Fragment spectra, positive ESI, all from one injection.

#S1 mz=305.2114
{"peak_mz": [123.117, 305.211, 127.075, 149.060, 183.138, 287.201, 99.044, 165.127, 113.060, 287.237, 137.133, 121.101, 109.101, 263.047, 147.117, 95.086, 151.148, 109.065, 212.237, 123.081, 165.091, 237.162, 107.086, 125.096, 91.054, 135.080, 251.047, 141.091], "h": [100, 58, 54, 51, 44, 21, 21, 21, 18, 17, 14, 13, 11, 11, 8, 8, 8, 7, 7, 6, 5, 5, 4, 4, 4, 4, 4, 3], "annotation": ["C9H15+ (C10H14O3 lost)", "precursor", "C7H11O2+ (C12H18O lost)", "C9H9O2+ (C10H20O lost)", "C11H19O2+ (C8H10O lost)", "C19H27O2+ (H2O lost)", "C5H7O2+", "C11H17O+ (C8H12O2 lost)", "C6H9O2+ (C13H20O lost)", "", "C10H17+ (C9H12O3 lost)", "C9H13+ (C10H16O3 lost)", "C8H13+ (C11H16O3 lost)", "", "C11H15+ (C8H14O3 lost)", "C7H11+", "C11H19+ (C8H10O3 lost)", "C7H9O+ (C12H20O2 lost)", "", "C8H11O+ (C11H18O2 lost)", "C10H13O2+ (C9H16O lost)", "", "C8H11+ (C11H18O3 lost)", "C8H13O+ (C11H16O2 lost)", "C7H7+", "C9H11O+ (C10H18O2 lost)", "", ""]}
-> Ion C19H29O3+, likely [M+H]+ of C19H28O3; structure open. Confidence 0.95. Observed at 16.7 min.

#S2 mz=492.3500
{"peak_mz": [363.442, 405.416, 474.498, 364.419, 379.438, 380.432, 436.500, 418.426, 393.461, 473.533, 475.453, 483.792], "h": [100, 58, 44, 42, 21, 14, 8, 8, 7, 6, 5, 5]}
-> No confident match or formula. Observed at 16.6 min.

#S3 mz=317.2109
{"peak_mz": [317.209, 149.060, 195.138, 135.080, 299.201, 233.117, 219.101, 153.127, 187.112, 271.206, 201.127, 215.143, 167.143, 191.107, 109.101, 205.122, 215.106, 175.112, 135.117, 173.096, 95.086, 149.096, 261.149, 121.101, 149.133, 249.162, 123.117, 189.091], "h": [100, 46, 11, 10, 9, 7, 6, 6, 6, 6, 6, 6, 5, 5, 5, 4, 4, 4, 4, 4, 4, 3, 3, 3, 3, 3, 3, 3], "annotation": ["precursor", "C9H9O2+ (C11H20O lost)", "C12H19O2+ (C8H10O lost)", "C9H11O+ (C11H18O2 lost)", "C20H27O2+ (H2O lost)", "C14H17O3+ (C6H12 lost)", "C13H15O3+ (C7H14 lost)", "C10H17O+ (C10H12O2 lost)", "C13H15O+ (C7H14O2 lost)", "C19H27O+ (CH2O2 lost)", "C14H17O+ (C6H12O2 lost)", "C15H19O+ (C5H10O2 lost)", "C11H19O+ (C9H10O2 lost)", "C12H15O2+ (C8H14O lost)", "C8H13+", "C13H17O2+ (C7H12O lost)", "C14H15O2+ (C6H14O lost)", "C12H15O+ (C8H14O2 lost)", "C10H15+ (C10H14O3 lost)", "C12H13O+ (C8H16O2 lost)", "C7H11+", "C10H13O+ (C10H16O2 lost)", "C16H21O3+ (C4H8 lost)", "C9H13+ (C11H16O3 lost)", "C11H17+ (C9H12O3 lost)", "", "C9H15+ (C11H14O3 lost)", "C12H13O2+ (C8H16O lost)"]}
-> The ion is C20H29O3+. Confidence 0.98. Observed at 16.3 min.

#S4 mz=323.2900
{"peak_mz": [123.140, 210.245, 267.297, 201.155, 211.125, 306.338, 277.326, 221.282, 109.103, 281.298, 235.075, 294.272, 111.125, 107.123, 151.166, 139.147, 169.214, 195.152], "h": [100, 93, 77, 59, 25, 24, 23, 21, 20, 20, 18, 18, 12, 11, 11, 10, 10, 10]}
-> No annotation. Observed at 17.9 min.

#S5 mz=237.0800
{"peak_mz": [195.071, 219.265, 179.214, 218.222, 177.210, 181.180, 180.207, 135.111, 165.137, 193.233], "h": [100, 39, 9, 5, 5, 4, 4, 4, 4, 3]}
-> No annotation. Observed at 16.2 min.

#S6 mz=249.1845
{"peak_mz": [249.185, 151.075, 165.091, 149.096, 135.080, 179.107, 175.112, 231.174, 109.101, 161.096, 147.081, 193.122, 123.117, 177.127, 163.112, 189.127, 133.065, 137.133, 95.086, 107.049, 123.081, 205.159, 149.060, 123.044, 132.138, 231.210, 121.065, 127.112], "h": [100, 26, 19, 15, 15, 13, 12, 8, 8, 8, 5, 4, 4, 3, 2, 2, 2, 2, 2, 2, 1, 1, 1, 1, 1, 1, 1, 1], "annotation": ["precursor", "C9H11O2+ (C7H14 lost)", "C10H13O2+ (C6H12 lost)", "C10H13O+ (C6H12O lost)", "C9H11O+ (C7H14O lost)", "C11H15O2+ (C5H10 lost)", "C12H15O+ (C4H10O lost)", "C16H23O+ (H2O lost)", "C8H13+ (C8H12O2 lost)", "C11H13O+ (C5H12O lost)", "C10H11O+ (C6H14O lost)", "C12H17O2+ (C4H8 lost)", "C9H15+ (C7H10O2 lost)", "C12H17O+ (C4H8O lost)", "C11H15O+ (C5H10O lost)", "C13H17O+ (C3H8O lost)", "C9H9O+ (C7H16O lost)", "C10H17+ (C6H8O2 lost)", "C7H11+ (C9H14O2 lost)", "C7H7O+ (C9H18O lost)", "C8H11O+ (C8H14O lost)", "C14H21O+ (C2H4O lost)", "C9H9O2+ (C7H16 lost)", "C7H7O2+ (C9H18 lost)", "", "", "", ""]}
-> Ion C16H25O2+, likely [M+H]+ of C16H24O2; structure open. Confidence 0.96. Observed at 17.8 min.

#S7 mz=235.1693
{"peak_mz": [235.169, 161.096, 165.091, 151.076, 147.081, 95.086, 135.081, 133.065, 217.159, 137.060, 179.107, 175.112, 119.049, 109.101, 149.096, 149.060, 123.117, 207.138, 193.123, 107.049, 151.148, 189.127, 123.044, 137.133, 123.081, 113.060, 113.096, 217.122], "h": [100, 11, 11, 9, 7, 7, 7, 3, 3, 2, 2, 2, 1, 1, 1, 1, 1, 1, 1, 1, 1, 1, 1, 1, 1, 1, 1, 1], "annotation": ["precursor", "C11H13O+ (C4H10O lost)", "C10H13O2+ (C5H10 lost)", "C9H11O2+ (C6H12 lost)", "C10H11O+ (C5H12O lost)", "C7H11+ (C8H12O2 lost)", "C9H11O+ (C6H12O lost)", "C9H9O+ (C6H14O lost)", "C15H21O+ (H2O lost)", "C8H9O2+ (C7H14 lost)", "C11H15O2+ (C4H8 lost)", "C12H15O+ (C3H8O lost)", "C8H7O+ (C7H16O lost)", "C8H13+ (C7H10O2 lost)", "C10H13O+ (C5H10O lost)", "C9H9O2+ (C6H14 lost)", "C9H15+ (C6H8O2 lost)", "C13H19O2+ (C2H4 lost)", "C12H17O2+ (C3H6 lost)", "C7H7O+ (C8H16O lost)", "C11H19+ (C4H4O2 lost)", "C13H17O+ (C2H6O lost)", "C7H7O2+ (C8H16 lost)", "C10H17+ (C5H6O2 lost)", "C8H11O+ (C7H12O lost)", "C6H9O2+ (C9H14 lost)", "C7H13O+ (C8H10O lost)", ""]}
-> Ion C15H23O2+, likely [M+H]+ of C15H22O2; structure open. Confidence 0.87. Observed at 16.7 min.

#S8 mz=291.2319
{"peak_mz": [291.232, 273.221, 245.226, 255.211, 109.101, 147.117, 121.101, 95.086, 195.138, 123.117, 149.133, 119.086, 163.148, 167.143, 135.117, 149.060, 135.080, 151.148, 235.169, 137.133, 153.091, 199.148, 181.123, 273.186, 107.086, 273.258, 153.127, 189.164], "h": [100, 40, 11, 10, 9, 9, 5, 4, 4, 4, 4, 3, 3, 3, 3, 3, 2, 2, 2, 2, 2, 2, 2, 2, 2, 2, 2, 2], "annotation": ["precursor", "C19H29O+ (H2O lost)", "C18H29+ (CH2O2 lost)", "C19H27+ (2 H2O lost)", "C8H13+ (C11H18O2 lost)", "C11H15+ (C8H16O2 lost)", "C9H13+ (C10H18O2 lost)", "C7H11+ (C12H20O2 lost)", "C12H19O2+ (C7H12 lost)", "C9H15+ (C10H16O2 lost)", "C11H17+ (C8H14O2 lost)", "C9H11+ (C10H20O2 lost)", "C12H19+ (C7H12O2 lost)", "C11H19O+ (C8H12O lost)", "C10H15+ (C9H16O2 lost)", "C9H9O2+ (C10H22 lost)", "C9H11O+ (C10H20O lost)", "C11H19+ (C8H12O2 lost)", "C15H23O2+ (C4H8 lost)", "C10H17+ (C9H14O2 lost)", "C9H13O2+ (C10H18 lost)", "", "C11H17O2+ (C8H14 lost)", "", "C8H11+ (C11H20O2 lost)", "", "", ""]}
-> Ion C19H31O2+, likely [M+H]+ of C19H30O2; structure open. Confidence 0.98. Observed at 19.0 min.

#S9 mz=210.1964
{"peak_mz": [153.139, 138.128, 210.196, 98.097, 113.107, 193.170, 96.081], "h": [100, 36, 18, 16, 10, 10, 3], "annotation": ["C9H17N2+ (C3H7N lost)", "C9H16N+ (C3H8N2 lost)", "precursor", "C6H12N+ (C6H12N2 lost)", "C6H13N2+ (C6H11N lost)", "C12H21N2+ (NH3 lost)", ""]}
-> Ion C12H24N3+, likely [M+H]+ of C12H23N3; structure open. Confidence 0.85. Observed at 17.7 min.

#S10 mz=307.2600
{"peak_mz": [307.262, 109.101, 123.117, 289.252, 149.060, 95.086, 249.221, 138.128, 137.096, 121.101, 250.228, 135.117, 137.133, 178.159, 123.080, 289.216, 149.132, 163.148, 97.101, 125.096, 151.148, 191.180, 265.252, 119.086, 98.096, 111.117, 127.112, 163.111], "h": [100, 10, 9, 8, 7, 6, 5, 5, 4, 4, 4, 4, 4, 4, 4, 3, 3, 3, 3, 3, 3, 3, 2, 2, 2, 2, 2, 2], "annotation": ["precursor", "C8H13+ (C12H22O2 lost)", "C9H15+ (C11H20O2 lost)", "C20H33O+ (H2O lost)", "", "C7H11+", "C17H29O+ (C3H6O lost)", "", "C9H13O+ (C11H22O lost)", "C9H13+ (C11H22O2 lost)", "", "C10H15+ (C10H20O2 lost)", "C10H17+ (C10H18O2 lost)", "", "C8H11O+ (C12H24O lost)", "", "C11H17+ (C9H18O2 lost)", "C12H19+ (C8H16O2 lost)", "C7H13+", "C8H13O+ (C12H22O lost)", "C11H19+ (C9H16O2 lost)", "C14H23+ (C6H12O2 lost)", "C18H33O+ (C2H2O lost)", "C9H11+ (C11H24O2 lost)", "", "C8H15+ (C12H20O2 lost)", "C8H15O+ (C12H20O lost)", "C11H15O+ (C9H20O lost)"]}
-> The ion is C20H35O2+. Confidence 1.00. Observed at 17.5 min.

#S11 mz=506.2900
{"peak_mz": [365.269, 394.328, 255.232, 265.180], "h": [100, 11, 9, 6], "annotation": ["C22H37O4+ (C2H8NO4P lost)", "", "C16H31O2+", "C16H25O3+"]}
-> The ion is C24H45NO8P+. Class: Glycerophospholipids. Confidence 0.98. Observed at 18.7 min.

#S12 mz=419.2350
{"peak_mz": [307.109, 363.172, 251.047, 401.305, 331.296, 109.101, 123.081, 135.081, 123.117, 149.060], "h": [100, 84, 34, 7, 5, 5, 4, 4, 3, 3], "annotation": ["C16H20O4P+ (C8H16 lost)", "C20H28O4P+ (C4H8 lost)", "C12H12O4P+ (C12H24 lost)", "", "", "C8H13+", "C8H11O+", "C9H11O+", "", ""]}
-> Ion C24H36O4P+, likely [M+H]+ of C24H35O4P; structure open. Class: Organic phosphoric acids and derivatives. Confidence 0.95. Observed at 18.5 min.
Chance of each structure for C24H35O4P [M+H]+: CC(C)(C)c1ccc(OP(=O)(O)Oc2ccccc2C(C)(C)C)c(C(C)(C)C)c1 (11%); CC(C)(C)c1ccc(OP(=O)(O)Oc2ccc(C(C)(C)C)cc2C(C)(C)C)cc1 (in silico) (5%); other (84%)

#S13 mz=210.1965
{"peak_mz": [153.139, 138.128, 210.197, 98.097, 113.107, 193.170, 148.112, 150.092, 96.081], "h": [100, 44, 24, 16, 10, 9, 5, 4, 3], "annotation": ["C9H17N2+ (C3H7N lost)", "C9H16N+ (C3H8N2 lost)", "precursor", "C6H12N+ (C6H12N2 lost)", "C6H13N2+ (C6H11N lost)", "C12H21N2+ (NH3 lost)", "", "", ""]}
-> Ion C12H24N3+, likely [M+H]+ of C12H23N3; structure open. Confidence 0.85. Observed at 16.7 min.

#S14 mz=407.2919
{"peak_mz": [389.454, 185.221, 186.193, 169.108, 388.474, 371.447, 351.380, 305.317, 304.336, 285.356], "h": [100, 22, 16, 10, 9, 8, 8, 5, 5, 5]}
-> Unassigned. Observed at 17.1 min.

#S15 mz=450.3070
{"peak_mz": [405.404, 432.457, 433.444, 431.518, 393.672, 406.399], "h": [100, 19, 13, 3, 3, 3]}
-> No confident match or formula. Observed at 16.6 min.

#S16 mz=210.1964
{"peak_mz": [153.139, 138.128, 210.195, 98.097, 113.107, 193.170, 96.081, 150.092], "h": [100, 41, 16, 16, 9, 7, 4, 3], "annotation": ["C9H17N2+ (C3H7N lost)", "C9H16N+ (C3H8N2 lost)", "precursor", "C6H12N+ (C6H12N2 lost)", "C6H13N2+ (C6H11N lost)", "C12H21N2+ (NH3 lost)", "C6H10N+ (C6H14N2 lost)", ""]}
-> Ion C12H24N3+, likely [M+H]+ of C12H23N3; structure open. Confidence 0.85. Observed at 18.8 min.

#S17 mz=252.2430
{"peak_mz": [140.144, 153.139, 195.186, 180.175, 138.128, 155.154, 98.097], "h": [100, 48, 19, 15, 8, 5, 5], "annotation": ["C9H18N+ (C6H12N2 lost)", "C9H17N2+ (C6H13N lost)", "C12H23N2+ (C3H7N lost)", "C12H22N+ (C3H8N2 lost)", "C9H16N+ (C6H14N2 lost)", "C9H19N2+ (C6H11N lost)", "C6H12N+ (C9H18N2 lost)"]}
-> Ion C15H30N3+, likely [M+H]+ of C15H29N3; structure open. Confidence 0.98. Observed at 18.1 min.

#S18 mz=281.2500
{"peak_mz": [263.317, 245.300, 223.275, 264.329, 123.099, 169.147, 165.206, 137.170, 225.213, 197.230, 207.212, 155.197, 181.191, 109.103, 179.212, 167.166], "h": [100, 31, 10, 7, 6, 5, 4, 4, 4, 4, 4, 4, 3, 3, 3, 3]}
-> Unassigned. Observed at 16.7 min.

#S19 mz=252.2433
{"peak_mz": [140.143, 153.139, 195.185, 180.175, 138.128, 98.097, 155.154], "h": [100, 50, 17, 14, 9, 7, 5], "annotation": ["C9H18N+ (C6H12N2 lost)", "C9H17N2+ (C6H13N lost)", "C12H23N2+ (C3H7N lost)", "C12H22N+ (C3H8N2 lost)", "C9H16N+ (C6H14N2 lost)", "C6H12N+ (C9H18N2 lost)", "C9H19N2+ (C6H11N lost)"]}
-> Ion C15H30N3+, likely [M+H]+ of C15H29N3; structure open. Confidence 0.98. Observed at 17.1 min.

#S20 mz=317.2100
{"peak_mz": [317.211, 195.138, 153.127, 165.091, 149.060, 299.201, 135.117, 249.162, 191.107, 233.117, 167.143, 219.102, 271.206, 135.080, 217.122, 261.149, 151.148, 287.201, 109.101, 215.144, 289.216, 95.086, 187.112, 275.164, 175.112, 243.138, 201.128, 151.075], "h": [100, 53, 45, 30, 29, 18, 11, 10, 9, 8, 7, 7, 7, 6, 6, 4, 4, 4, 4, 4, 4, 4, 3, 3, 3, 3, 3, 3], "annotation": ["precursor", "C12H19O2+ (C8H10O lost)", "C10H17O+ (C10H12O2 lost)", "C10H13O2+ (C10H16O lost)", "C9H9O2+ (C11H20O lost)", "C20H27O2+ (H2O lost)", "C10H15+ (C10H14O3 lost)", "", "C12H15O2+ (C8H14O lost)", "C14H17O3+ (C6H12 lost)", "C11H19O+ (C9H10O2 lost)", "C13H15O3+ (C7H14 lost)", "C19H27O+ (CH2O2 lost)", "C9H11O+ (C11H18O2 lost)", "C14H17O2+ (C6H12O lost)", "C16H21O3+ (C4H8 lost)", "C11H19+ (C9H10O3 lost)", "C19H27O2+ (CH2O lost)", "C8H13+", "C15H19O+ (C5H10O2 lost)", "C19H29O2+ (CO lost)", "C7H11+", "C13H15O+ (C7H14O2 lost)", "C17H23O3+ (C3H6 lost)", "C12H15O+ (C8H14O2 lost)", "C16H19O2+ (C4H10O lost)", "C14H17O+ (C6H12O2 lost)", "C9H11O2+ (C11H18O lost)"]}
-> The ion is C20H29O3+. Confidence 0.99. Observed at 17.2 min.

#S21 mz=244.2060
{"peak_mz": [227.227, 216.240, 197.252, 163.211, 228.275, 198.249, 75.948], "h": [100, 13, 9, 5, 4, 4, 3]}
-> No confident match or formula. Observed at 19.0 min.

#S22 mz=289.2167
{"peak_mz": [289.215, 149.060, 135.081, 233.154, 271.206, 205.122, 201.127, 203.143, 219.138, 191.107, 215.143, 177.091, 175.112, 149.096, 159.117, 187.112, 163.112, 191.143, 271.169, 189.127, 121.101, 109.101, 161.096, 205.086, 147.080, 173.096, 261.222, 123.117], "h": [100, 48, 27, 17, 12, 8, 8, 8, 8, 8, 6, 5, 5, 5, 5, 5, 5, 4, 4, 4, 4, 4, 4, 4, 4, 3, 3, 3], "annotation": ["precursor", "C9H9O2+ (C10H20 lost)", "C9H11O+ (C10H18O lost)", "C15H21O2+ (C4H8 lost)", "C19H27O+ (H2O lost)", "C13H17O2+ (C6H12 lost)", "C14H17O+ (C5H12O lost)", "C14H19O+ (C5H10O lost)", "C14H19O2+ (C5H10 lost)", "C12H15O2+ (C7H14 lost)", "C15H19O+ (C4H10O lost)", "C11H13O2+ (C8H16 lost)", "C12H15O+ (C7H14O lost)", "C10H13O+ (C9H16O lost)", "C12H15+ (C7H14O2 lost)", "C13H15O+ (C6H14O lost)", "C11H15O+ (C8H14O lost)", "C13H19O+ (C6H10O lost)", "", "C13H17O+ (C6H12O lost)", "C9H13+ (C10H16O2 lost)", "C8H13+ (C11H16O2 lost)", "C11H13O+ (C8H16O lost)", "", "C10H11O+ (C9H18O lost)", "C12H13O+ (C7H16O lost)", "C18H29O+ (CO lost)", "C9H15+ (C10H14O2 lost)"]}
-> The ion is C19H29O2+. Confidence 0.98. Observed at 17.6 min.

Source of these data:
Sample origin: Homo sapiens
Instrument: LTQ Orbitrap Velos
Preparation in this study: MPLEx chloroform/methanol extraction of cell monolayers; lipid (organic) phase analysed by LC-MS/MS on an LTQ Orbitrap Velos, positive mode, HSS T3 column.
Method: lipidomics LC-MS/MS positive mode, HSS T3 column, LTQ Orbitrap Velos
Material: primary human airway epithelial cells
Time: 12 h
Treatment: icMERS-CoV infection
Data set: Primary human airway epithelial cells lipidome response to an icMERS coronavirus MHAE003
